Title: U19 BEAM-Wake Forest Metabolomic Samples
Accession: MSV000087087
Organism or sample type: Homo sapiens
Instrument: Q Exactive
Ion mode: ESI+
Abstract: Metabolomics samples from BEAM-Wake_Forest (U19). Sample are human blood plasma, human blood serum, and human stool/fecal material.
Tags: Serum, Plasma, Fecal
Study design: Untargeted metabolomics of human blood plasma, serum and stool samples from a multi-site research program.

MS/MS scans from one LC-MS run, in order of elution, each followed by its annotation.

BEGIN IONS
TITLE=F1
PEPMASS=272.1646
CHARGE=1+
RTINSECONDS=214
83.086 3
88.076 22
91.889 3
95.086 4
107.086 3
113.060 3
123.081 4 C8H11O+ (loss of C9H11NO)
137.097 5 C9H13O+ (loss of C8H9NO)
153.029 13
167.086 100 C13H11+ (loss of C4H11NO2)
168.089 16
173.017 3
175.009 5
183.081 3
201.012 9
232.986 53
245.038 5
272.165 4 C17H22NO2+ (precursor)
END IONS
Composition C17H22NO2+; not identified further. Likely class: Benzene and substituted derivatives.

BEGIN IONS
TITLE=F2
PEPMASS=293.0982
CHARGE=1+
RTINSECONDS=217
60.045 2 C2H6NO+
74.060 3 C3H8NO+
86.060 6 C4H8NO+
88.039 6 C3H6NO2+
90.977 7
102.055 3 C4H8NO2+ (loss of C6H9NO6)
114.055 5 C5H8NO2+ (loss of C5H9NO6)
123.081 2
132.066 64 C5H10NO3+ (loss of C5H7NO5)
133.069 3
157.050 15
158.964 3
160.061 100 C6H10NO4+ (piece *CCN(CC(=O)O)CC(=O)O)
161.064 8
183.051 2
183.101 2
247.093 3 C9H15N2O6+ (loss of CH2O2)
293.098 7 C10H17N2O8+ (precursor)
END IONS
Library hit: EDTA; C10H16N2O8; [M+H]+; O=C(O)CN(CCN(CC(=O)O)CC(=O)O)CC(=O)O. (Organic acids and derivatives / Carboxylic acids and derivatives)

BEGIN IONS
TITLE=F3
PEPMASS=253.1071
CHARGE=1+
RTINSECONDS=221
90.977 21
95.086 7 C7H11+ (loss of C6H6O5)
109.101 6 C8H13+ (loss of C5H4O5)
121.102 11 C9H13+ (loss of C4H4O5)
123.042 5
123.080 4 C8H11O+ (loss of C5H6O4)
123.117 5 C9H15+ (loss of C4H2O5)
135.081 7 C9H11O+ (loss of C4H6O4)
137.097 7 C9H13O+ (loss of C4H4O4)
159.117 9
177.091 11 C11H13O2+ (loss of C2H4O3)
179.071 100 C10H11O3+ (loss of C3H6O2)
180.074 12
193.086 7 C11H13O3+ (loss of C2H4O2)
195.102 28 C11H15O3+ (loss of C2H2O2)
213.923 5
221.081 13 C12H13O4+ (loss of CH4O)
235.097 5 C13H15O4+ (loss of H2O)
END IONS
C13H17O5+; most likely C13H16O5 as [M+H]+. No structure assigned.

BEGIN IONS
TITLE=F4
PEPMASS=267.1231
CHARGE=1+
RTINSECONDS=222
69.070 3
71.915 2
81.070 3
95.085 4 C7H11+ (loss of C7H8O5)
99.044 6 C5H7O2+ (loss of C9H12O3)
121.029 21 C7H5O2+ (loss of C7H14O3)
123.080 7 C8H11O+ (loss of C6H8O4)
149.060 100 C9H9O2+ (loss of C5H10O3)
150.063 16
169.086 3
175.076 5 C11H11O2+ (loss of C3H8O3)
175.112 6 C12H15O+ (loss of C2H4O4)
189.091 21 C12H13O2+ (loss of C2H6O3)
203.107 4
221.117 7 C13H17O3+ (loss of CH2O2)
249.112 21 C14H17O4+ (loss of H2O)
261.240 3
END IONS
Composition C14H19O5+; not identified further. Likely class: Organooxygen compounds.

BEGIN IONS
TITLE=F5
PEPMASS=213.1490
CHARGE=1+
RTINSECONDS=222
67.055 26 C5H7+ (loss of C7H14O3)
81.070 62 C6H9+ (loss of C6H12O3)
83.086 23 C6H11+ (loss of C6H10O3)
85.065 26 C5H9O+ (loss of C7H12O2)
95.086 100 C7H11+ (loss of C5H10O3)
97.065 43 C6H9O+ (loss of C6H12O2)
109.101 35 C8H13+ (loss of C4H8O3)
111.081 25 C7H11O+ (loss of C5H10O2)
119.086 72 C9H11+ (loss of C3H10O3)
133.101 33 C10H13+ (loss of C2H8O3)
135.117 33 C10H15+ (loss of C2H6O3)
137.096 31 C9H13O+ (loss of C3H8O2)
149.133 23 C11H17+ (loss of CH2O2 + H2O)
159.117 25 C12H15+ (loss of 3 H2O)
161.133 54
177.128 52 C12H17O+ (loss of 2 H2O)
179.143 28
195.139 50 C12H19O2+ (loss of H2O)
END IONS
Composition C12H21O3+; not identified further.

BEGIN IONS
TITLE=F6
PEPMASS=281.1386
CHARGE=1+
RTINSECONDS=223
123.081 9 C8H11O+ (loss of C7H10O4)
149.060 9 C9H9O2+ (loss of C6H12O3)
149.096 9 C10H13O+ (loss of C5H8O4)
165.055 33 C9H9O3+ (loss of C6H12O2)
167.070 14 C9H11O3+ (loss of C6H10O2)
179.071 99 C10H11O3+ (loss of C5H10O2)
180.074 10
189.091 8 C12H13O2+ (loss of C3H8O3)
193.050 9 C10H9O4+ (loss of C5H12O)
203.107 15 C13H15O2+ (loss of C2H6O3)
207.102 39 C12H15O3+ (loss of C3H6O2)
221.117 100 C13H17O3+ (loss of C2H4O2)
222.121 9
225.076 18 C11H13O5+ (loss of C4H8)
239.128 12 C13H19O4+ (loss of C2H2O)
249.112 20 C14H17O4+ (loss of CH4O)
263.128 16 C15H19O4+ (loss of H2O)
281.139 9 C15H21O5+ (precursor)
END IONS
Composition C15H21O5+; not identified further.

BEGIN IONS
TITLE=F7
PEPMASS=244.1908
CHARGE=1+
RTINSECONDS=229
67.055 6 C5H7+ (loss of C8H19NO3)
69.070 6 C5H9+ (loss of C8H17NO3)
81.070 14 C6H9+ (loss of C7H17NO3)
83.086 10 C6H11+ (loss of C7H15NO3)
95.086 8 C7H11+ (loss of C6H15NO3)
97.101 6 C7H13+ (loss of C6H13NO3)
107.086 8 C8H11+ (loss of C5H15NO3)
121.101 6 C9H13+ (loss of C4H13NO3)
142.159 7 C9H20N+ (loss of C4H6O3)
163.148 17 C12H19+ (loss of CH7NO3)
173.133 5 C13H17+ (loss of H9NO3)
180.175 31 C12H22N+ (loss of CH2O2 + H2O)
181.159 7 C12H21O+ (loss of CH5NO2)
198.186 5 C12H24NO+ (loss of CH2O2)
208.170 15 C13H22NO+ (loss of 2 H2O)
226.180 100 C13H24NO2+ (loss of H2O)
227.184 15
229.126 8
END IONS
C13H26NO3+; most likely C13H25NO3 as [M+H]+. No structure assigned. Likely class: Fatty Acyls.
Ranked candidates for C13H25NO3 [M+H]+: 13-amino-13-oxotridecanoic acid, NC(=O)CCCCCCCCCCCC(=O)O (in silico) (0.21); something else (0.79)

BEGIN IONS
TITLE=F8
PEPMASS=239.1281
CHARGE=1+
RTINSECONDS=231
57.034 7 C3H5O+ (loss of C10H14O3)
59.050 89 C3H7O+ (loss of C10H12O3)
60.053 3
81.070 3
90.977 16
95.049 4 C6H7O+ (loss of C7H12O3)
95.086 3
105.034 100 C7H5O+ (loss of C6H14O3)
106.037 9
117.091 4 C6H13O2+ (loss of C7H6O2)
121.102 4
123.081 8 C8H11O+ (loss of C5H8O3)
145.102 3
158.154 3
163.075 99 C10H11O2+ (loss of C3H8O2)
163.112 3
164.079 10
221.154 5
END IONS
C13H19O4+; most likely C13H18O4 as [M+H]+. No structure assigned.
Ranked candidates for C13H18O4 [M+H]+: 2-[2-(2-methoxyethoxy)ethoxy]-1-phenylethanone, COCCOCCOCC(=O)c1ccccc1 (0.14); 1-(2-hydroxypropoxy)propan-2-yl benzoate, CC(O)COCC(C)OC(=O)c1ccccc1 (0.09); something else (0.77)

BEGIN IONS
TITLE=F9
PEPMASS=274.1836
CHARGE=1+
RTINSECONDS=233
55.055 17 C4H7+
61.011 21 C2H5S+
69.070 59 C5H9+
81.070 38 C6H9+ (loss of C8H19NO2S)
83.086 18 C6H11+ (loss of C8H17NO2S)
95.086 36 C7H11+ (loss of C7H17NO2S)
109.102 16 C8H13+ (loss of C6H15NO2S)
127.022 27 C6H7OS+ (loss of C8H21NO)
133.102 16 C10H13+ (loss of C4H15NO2S)
135.117 21 C10H15+ (loss of C4H13NO2S)
137.133 30 C10H17+ (loss of C4H11NO2S)
145.032 38 C6H9O2S+ (loss of C8H19N)
161.133 42 C12H17+ (loss of C2H11NO2S)
169.105 100 C10H17S+ (loss of C4H11NO2)
211.116 42 C12H19OS+ (loss of C2H9NO)
229.126 99 C12H21O2S+ (loss of C2H7N)
257.157 72 C14H25O2S+ (loss of NH3)
258.161 17
END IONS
Composition C14H28NO2S+; not identified further.

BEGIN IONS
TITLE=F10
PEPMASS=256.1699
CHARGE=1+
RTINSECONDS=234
81.070 4
83.086 3
95.086 5 C7H11+ (loss of C10H11NO)
107.086 3
121.101 4
133.102 3
135.117 4
147.117 5 C11H15+ (loss of C6H7NO)
161.132 7 C12H17+ (loss of C5H5NO)
167.086 100 C13H11+ (loss of C4H11NO)
168.089 15
175.149 7 C13H19+ (loss of C4H3NO)
181.086 8
211.170 3
223.097 3
239.064 5
239.092 3
239.164 6
END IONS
Composition C17H22NO+; not identified further. Likely class: Benzene and substituted derivatives.

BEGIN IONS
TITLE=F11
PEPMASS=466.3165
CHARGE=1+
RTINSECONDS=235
76.040 34 C2H6NO2+
107.086 10 C8H11+
133.102 9 C10H13+
158.081 24 C7H12NO3+
159.117 9 C12H15+
199.149 12 C15H19+
209.133 22 C16H17+
211.149 10 C16H19+
213.164 21 C16H21+
227.143 22 C16H19O+
227.180 13 C17H23+
319.242 35 C24H31+ (loss of C2H13NO6)
337.253 66 C24H33O+ (loss of C2H11NO5)
338.256 19
412.285 100 C26H38NO3+ (loss of 3 H2O)
413.288 33
430.295 14 C26H40NO4+ (loss of 2 H2O)
431.300 10
END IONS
[M+H]+ of C26H43NO6. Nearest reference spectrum glycocholic acid, CC(CCC(=O)NCC(=O)O)C1CCC2C3C(O)CC4CC(O)CCC4(C)C3CC(O)C12C; the fit is partial, so an isomer is as likely. (Lipids and lipid-like molecules / Steroids and steroid derivatives)

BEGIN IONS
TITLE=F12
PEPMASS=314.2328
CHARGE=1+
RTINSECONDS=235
60.081 12 C3H10N+
69.070 3
83.086 1
85.029 100 C4H5O2+
86.032 4
144.103 3
153.128 2
255.112 2
255.159 8 C14H23O4+ (loss of C3H9N)
269.129 1
297.124 1
314.233 38 C17H32NO4+ (precursor)
END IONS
acylcarnitine; CAR 10:1; C17H31NO4; [M+H]+. The chain is known only by its carbons and double bonds.
